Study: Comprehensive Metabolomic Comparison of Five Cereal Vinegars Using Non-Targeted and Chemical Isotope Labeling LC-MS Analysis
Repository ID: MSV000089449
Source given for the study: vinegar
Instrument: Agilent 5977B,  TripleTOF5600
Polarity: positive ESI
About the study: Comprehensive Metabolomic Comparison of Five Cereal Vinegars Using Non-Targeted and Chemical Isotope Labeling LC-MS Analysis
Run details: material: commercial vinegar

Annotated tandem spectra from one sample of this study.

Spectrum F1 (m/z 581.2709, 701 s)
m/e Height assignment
226.1172 100
373.1852 76
581.2716 39 C29H37N6O7+ precursor
407.2612 21
70.0664 20
435.2529 18
120.0802 15 C8H10N+
181.0962 13
199.1759 7
86.0971 6 C5H12N+
286.1673 5
147.0750 5
209.0952 5
130.0475 4
322.1797 4 C21H24NO2+
294.1857 4 C20H24NO+
217.1311 3
209.0857 3
383.2436 3
217.1423 2
84.0438 2
563.2081 2
245.1223 2
453.2122 2
383.2219 2
563.3069 2
425.2047 1
380.1765 1
373.2386 1
186.0922 1
103.0475 1
245.1422 1
What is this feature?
Likely formula C29H36N6O7 ([M+H]+, ion C29H37N6O7+).

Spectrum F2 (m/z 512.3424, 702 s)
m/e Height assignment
187.1059 100
185.1672 37
512.3427 31 C25H46N5O6+ precursor
70.0662 23 C4H8N+
213.1638 23 C16H21+
300.1952 18
86.0957 14 C5H12N+
213.1523 13 C15H19N+•
384.1315 9
380.1479 9
230.1405 9
300.1768 8
285.0983 8
203.0748 6
198.0728 6 C4H12N3O6+
326.2418 6 C12H32N5O5+
286.0916 6
150.0571 6
476.2402 5
116.0765 5
72.0807 5 C4H10N+
331.1170 4
270.0958 4
253.0952 4
137.0458 3
494.2406 3
211.1452 2
What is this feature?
Likely formula C25H45N5O6 ([M+H]+, ion C25H46N5O6+). Likely class: Polypeptides.

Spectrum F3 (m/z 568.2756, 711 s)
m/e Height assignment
213.1223 100
360.1927 63 C19H26N3O4+
568.2825 45 C29H38N5O7+ precursor
245.1262 35
217.1333 28 C13H17N2O+
245.1115 28 C8H15N5O4+•
120.0800 26 C8H10N+
550.2682 21 C29H36N5O6+ (loss of H2O)
328.1677 16
70.0664 16
183.0924 14 C12H11N2+
211.1401 12 C6H19N4O4+
425.2489 11 C28H31N3O+•
532.1916 11
453.2263 10
425.2054 10
183.1446 10
303.1320 8
181.1020 7 C14H13+
70.0729 7
86.0935 7
326.2186 6
324.2386 6
550.2319 6
116.0755 5
186.1210 3
273.1456 3
548.2194 3
211.1513 3
425.2309 2
183.1524 2
Best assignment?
Likely formula C29H37N5O7 ([M+H]+, ion C29H38N5O7+).
Structure candidates for C29H37N5O7 [M+H]+, most likely first: O=C1CCC(C(=O)N2CCCC2C(=O)NC(Cc2ccccc2)C(=O)N2CCCC2C(=O)N2CCCC2C(=O)O)N1 (in silico) 0.17 | not listed 0.83

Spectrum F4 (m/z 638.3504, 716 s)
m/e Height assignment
523.2853 100 C24H39N6O7+
395.2278 85
367.2339 80
86.0971 33 C5H12N+
242.1472 26 C6H20N5O5+
638.3425 24
227.1011 21
226.1170 19
412.2527 15
254.1485 13
282.1438 11
244.1323 7
523.1893 5
355.2184 4 C13H31N4O7+
199.1816 4
357.2131 3
116.0691 3
337.1116 3
523.2200 3
592.2417 3
367.1899 3
101.0712 3
181.0935 3
365.1766 3
227.1783 2
131.1189 2
84.0445 2
521.6281 2
399.1448 2
466.1762 2
340.1818 2
495.3199 2
398.1292 2
69.0722 2
510.1872 1
505.2642 1
Annotation?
Likely formula C29H47N7O9 ([M+H]+, ion C29H48N7O9+). Likely class: Polypeptides.

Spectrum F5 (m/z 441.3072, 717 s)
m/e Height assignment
215.1417 100 C13H17N3+•
70.0652 28 C4H8N+
229.1436 25 C12H21O4+
199.1800 18 C11H23N2O+
423.1771 12
86.1013 11
388.1092 8
321.1026 8
235.0768 6 C16H11O2+
282.0514 5
238.1082 4 C12H16NO4+
209.0738 4
181.0995 4
441.3102 3 C22H41N4O5+ precursor
352.1476 3
229.1716 2
Identity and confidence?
Likely formula C22H40N4O5 ([M+H]+, ion C22H41N4O5+). Likely class: Polypeptides.
Structure candidates for C22H40N4O5 [M+H]+, most likely first: CCC(C)C(NC(=O)C(N)CC(C)C)C(=O)N1CCCC1C(=O)NC(C(=O)O)C(C)C (in silico) 0.04 | CC(C)CC(N)C(=O)NC(CC(C)C)C(=O)N1CCCC1C(=O)NC(C(=O)O)C(C)C (in silico) 0.03 | CCC(C)C(N)C(=O)NC(C(=O)N1CCCC1C(=O)NC(C(=O)O)C(C)C)C(C)CC (in silico) 0.03 | not listed 0.90

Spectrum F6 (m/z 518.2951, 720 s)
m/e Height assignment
320.1614 100 C16H22N3O4+
70.0668 18
155.0803 17 C5H9N5O+•
223.1116 7 C16H15O+
171.1498 6 C9H19N2O+
127.0876 5 C6H11N2O+
72.0819 4
419.2313 4
166.0894 3
120.0786 2
302.1485 1
177.0999 1
378.1982 1
What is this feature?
Likely formula C26H39N5O6 ([M+H]+, ion C26H40N5O6+). Likely class: Polypeptides.
Structure candidates for C26H39N5O6 [M+H]+, most likely first: CC(C)C(N)C(=O)NC(C(=O)N1CCCC1C(=O)NCC(=O)NC(Cc1ccccc1)C(=O)O)C(C)C (in silico) 0.17 | not listed 0.83

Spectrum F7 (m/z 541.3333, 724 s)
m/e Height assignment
229.1540 100
214.1178 45
541.3313 21 C25H45N6O7+ precursor
313.1864 17 C14H25N4O4+
328.2229 15 C16H30N3O4+
70.0667 13
197.0914 12 C9H13N2O3+
72.0818 10 C4H10N+
169.0956 9
186.1225 5
268.1675 3
285.1911 2
127.0861 2
393.2114 2
410.2491 2
365.2094 2
141.0996 1
524.2925 1
311.1732 1
180.0624 1
197.1258 1
296.1598 1
What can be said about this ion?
Likely formula C25H44N6O7 ([M+H]+, ion C25H45N6O7+).

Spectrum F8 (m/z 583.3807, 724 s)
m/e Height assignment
244.1285 100
583.3768 17 C28H51N6O7+ precursor
147.0761 13 C5H11N2O3+
199.1789 12
227.1761 11 C12H23N2O2+
70.0663 8 C4H8N+
245.1322 7
246.1347 6
86.0973 5 C5H12N+
130.0495 5 C5H8NO3+
227.1036 5
357.2022 4 C17H29N2O6+
340.2653 3
357.2263 2
245.1193 1
468.2051 1
357.2146 1
366.1469 1
565.1842 1
548.2028 1
What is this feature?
Likely formula C28H50N6O7 ([M+H]+, ion C28H51N6O7+). Likely class: Polypeptides.
Structure candidates for C28H50N6O7 [M+H]+, most likely first: CCC(C)C(N)C(=O)NC(C(=O)NC(C(=O)N1CCCC1C(=O)NC(CCC(N)=O)C(=O)O)C(C)CC)C(C)CC (in silico) 0.04 | CCC(C)C(NC(=O)C(N)CC(C)C)C(=O)NC(C(=O)N1CCCC1C(=O)NC(CCC(N)=O)C(=O)O)C(C)CC (in silico) 0.03 | CC(C)CC(N)C(=O)NC(CC(C)C)C(=O)NC(CC(C)C)C(=O)N1CCCC1C(=O)NC(CCC(N)=O)C(=O)O 0.03 | not listed 0.90

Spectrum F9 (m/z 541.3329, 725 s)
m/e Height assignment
229.1553 100 C11H21N2O3+
214.1185 53 C9H16N3O3+
541.3336 21 C25H45N6O7+ precursor
313.1876 20 C14H25N4O4+
70.0670 16
328.2224 15
72.0826 12
197.0913 10
169.0971 10 C8H13N2O2+
186.1226 7
268.1664 4 C13H22N3O3+
127.0863 2
285.1915 2
311.1744 2
180.0678 2
524.3054 2
183.1490 1
169.1305 1
382.2455 1
523.3123 1
141.0988 1
296.1573 1
124.0747 1
Annotation?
Likely formula C25H44N6O7 ([M+H]+, ion C25H45N6O7+).

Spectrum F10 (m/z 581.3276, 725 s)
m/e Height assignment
244.1283 100
147.0759 21 C5H11N2O3+
581.3287 13 C27H45N6O8+ precursor
70.0667 9
227.1022 8 C10H15N2O4+
357.2101 7 C11H29N6O7+
130.0496 6 C5H8NO3+
86.0977 4 C5H12N+
226.1188 2
197.1276 2
129.0698 1
Which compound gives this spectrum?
Likely formula C27H44N6O8 ([M+H]+, ion C27H45N6O8+). Likely class: Polypeptides.

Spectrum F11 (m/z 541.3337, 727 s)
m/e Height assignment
229.1539 100
214.1181 38 C9H16N3O3+
541.3352 17 C25H45N6O7+ precursor
313.1855 16
328.2214 13
70.0668 9
197.0936 8 C9H13N2O3+
72.0816 8 C4H10N+
169.0972 6 C8H13N2O2+
268.1695 4 C18H22NO+
186.1292 3
183.1478 3
393.2124 2
495.1675 2
296.1526 2
404.1185 2
197.1258 2
311.1770 2
285.1948 1
205.0591 1
365.2130 1
55.0579 1
110.0602 1
317.1425 1
141.1067 1
Identity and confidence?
Likely formula C25H44N6O7 ([M+H]+, ion C25H45N6O7+).

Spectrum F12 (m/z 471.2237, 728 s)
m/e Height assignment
263.1388 100 C14H19N2O3+
120.0814 77 C8H10N+
116.0705 45 C5H10NO2+
70.0670 36
181.0963 29 C9H13N2O2+
209.0918 21 C10H13N2O3+
471.2254 16 C24H31N4O6+ precursor
328.1656 7 C18H22N3O3+
84.0463 5
243.1523 5
86.0965 4
356.1644 3
242.1466 3
103.0552 3
453.2320 3
217.1314 2
229.1572 2
246.1160 2
208.1065 2
186.0900 2
245.1266 2
230.1589 2
213.1193 2
243.1385 2
215.1403 1
197.1268 1
131.1176 1
283.1523 1
77.0428 1
262.3020 1
Annotation?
Likely formula C24H30N4O6 ([M+H]+, ion C24H31N4O6+). Likely class: Polypeptides.
Structure candidates, most likely first: O=C1CCC(C(=O)N2CCCC2C(=O)NC(Cc2ccccc2)C(=O)N2CCCC2C(=O)O)N1 as [M+H]+ (in silico) 0.07 | O=C1CCC(C(=O)N2CCCC2C(=O)N2CCCC2C(=O)NC(Cc2ccccc2)C(=O)O)N1 as [M+H]+ (in silico) 0.05 | NC(CCC(=O)O)C(=O)N1CCCC1C(=O)NC(Cc1ccccc1)C(=O)N1CCCC1C(=O)O as [M+H-H2O]+ (in silico) 0.03 | not listed 0.85

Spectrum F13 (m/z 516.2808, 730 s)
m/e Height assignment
263.1380 100
120.0800 48 C8H10N+
70.0692 29
471.2229 27 C24H31N4O6+ (loss of C2H7N)
137.0584 23 C6H7N3O+•
116.0682 22
181.0988 16
516.2842 12 C26H38N5O6+ precursor
481.1924 12
396.0747 9
357.2068 8
353.1667 8 C24H21N2O+
328.1701 8 C23H22NO+
209.0993 8
285.1219 7
496.1661 7
224.0686 7
201.1331 6
259.1217 5 C18H15N2+
421.1677 5
103.0575 4
144.0741 3
126.0558 2
478.1557 2
405.1119 2
373.1211 2
86.0985 2
84.0433 2
72.0819 2
Identity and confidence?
Ion formula C26H38N5O6+; adduct and structure open. This ion alone may not settle the call.

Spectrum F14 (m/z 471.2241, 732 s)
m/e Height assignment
263.1393 100 C14H19N2O3+
120.0815 64 C8H10N+
70.0677 56
181.0972 43 C9H13N2O2+
116.0715 42 C5H10NO2+
209.0920 30 C10H13N2O3+
471.2192 15 C24H31N4O6+ precursor
84.0455 8 C4H6NO+
217.1341 5 C13H17N2O+
328.1677 3
356.1636 3
103.0555 3
243.1478 2
453.2065 2
425.2144 2
260.1380 2
306.1479 2
166.0866 1
191.0807 1
453.2283 1
131.1176 1
213.1240 1
242.1474 1
230.1471 1
186.0896 1
243.1636 1
Annotation?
Likely formula C24H30N4O6 ([M+H]+, ion C24H31N4O6+). Likely class: Polypeptides.
Structure candidates, most likely first: O=C1CCC(C(=O)N2CCCC2C(=O)NC(Cc2ccccc2)C(=O)N2CCCC2C(=O)O)N1 as [M+H]+ (in silico) 0.07 | O=C1CCC(C(=O)N2CCCC2C(=O)N2CCCC2C(=O)NC(Cc2ccccc2)C(=O)O)N1 as [M+H]+ (in silico) 0.05 | NC(CCC(=O)O)C(=O)N1CCCC1C(=O)NC(Cc1ccccc1)C(=O)N1CCCC1C(=O)O as [M+H-H2O]+ (in silico) 0.03 | not listed 0.85

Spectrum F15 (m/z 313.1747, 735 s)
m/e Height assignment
154.0863 100 C8H12NO2+
126.0919 41 C7H12NO+
267.1694 27 C14H23N2O3+ (loss of CH2O2)
84.0462 8
136.0745 5
108.0829 4
86.0939 3
84.0811 2
70.0697 2
56.0520 2
98.0584 1
83.0375 1
98.1001 1
239.1778 1
199.1115 1
Identity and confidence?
Likely formula C15H24N2O5 ([M+H]+, ion C15H25N2O5+). Likely class: Carboxylic acids and derivatives.

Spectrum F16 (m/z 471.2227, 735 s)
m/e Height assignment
263.1386 100 C14H19N2O3+
70.0675 86
181.0973 68 C9H13N2O2+
120.0818 46 C8H10N+
209.0917 41 C10H13N2O3+
116.0716 29 C5H10NO2+
84.0463 12
471.2215 12 C24H31N4O6+ precursor
217.1334 9 C13H17N2O+
328.1689 4
453.2127 3
166.0851 3
306.1462 3
191.0816 3
262.3051 3
260.1364 2
356.1628 2
163.0876 2
103.0558 2
425.2098 2
278.1512 2
245.1334 1
243.1547 1
What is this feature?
Likely formula C24H30N4O6 ([M+H]+, ion C24H31N4O6+). Likely class: Polypeptides.
Structure candidates, most likely first: O=C1CCC(C(=O)N2CCCC2C(=O)NC(Cc2ccccc2)C(=O)N2CCCC2C(=O)O)N1 as [M+H]+ (in silico) 0.07 | O=C1CCC(C(=O)N2CCCC2C(=O)N2CCCC2C(=O)NC(Cc2ccccc2)C(=O)O)N1 as [M+H]+ (in silico) 0.05 | NC(CCC(=O)O)C(=O)N1CCCC1C(=O)NC(Cc1ccccc1)C(=O)N1CCCC1C(=O)O as [M+H-H2O]+ (in silico) 0.03 | not listed 0.85

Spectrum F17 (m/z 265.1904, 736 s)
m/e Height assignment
265.1908 100 C15H25N2O2+ precursor
151.1227 45 C9H15N2+
149.1067 23 C9H13N2+
135.0904 15
150.1147 12 C9H14N2+•
110.0967 6 C7H12N+
206.0839 5
109.0763 5 C6H9N2+
177.1384 3 C11H17N2+ (loss of C4H8O2)
205.0749 3
82.0659 2 C5H8N+
108.0748 2
219.0933 2
140.0463 1
163.1164 1
221.2023 1
94.0651 1
121.0766 1
91.0547 1
122.0846 1
93.0712 1
163.1264 1
80.0500 1
167.0632 1
55.0561 1
207.0952 1
178.1584 1
93.0581 1
189.0508 1
69.0710 1
120.0790 1
77.0401 1
133.0771 1
150.0871 1
191.0916 1
115.0514 1
Annotation?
Ion formula C15H25N2O2+; adduct and structure open. Likely class: Carboxylic acids and derivatives.

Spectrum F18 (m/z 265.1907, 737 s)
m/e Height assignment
265.1916 100 C15H25N2O2+ precursor
151.1232 37 C9H15N2+
150.1152 18 C9H14N2+•
149.1063 15
135.0917 11 C8H11N2+
110.0957 4 C7H12N+
109.0781 4
177.1371 3
163.1236 2 C10H15N2+
206.0848 2
221.2023 2 C14H25N2+ (loss of CO2)
91.0557 1
82.0672 1
121.0773 1
122.0850 1
167.0600 1
77.0419 1
108.0783 1
208.1174 1
94.0668 1
55.0585 1
80.0498 1
93.0585 1
93.0720 1
123.0954 1
81.0617 1
219.0870 1
164.1272 1
133.0772 1
68.0529 1
69.0713 1
147.0898 1
205.0769 1
55.0210 1
Best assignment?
Ion formula C15H25N2O2+; adduct and structure open. Likely class: Carboxylic acids and derivatives.
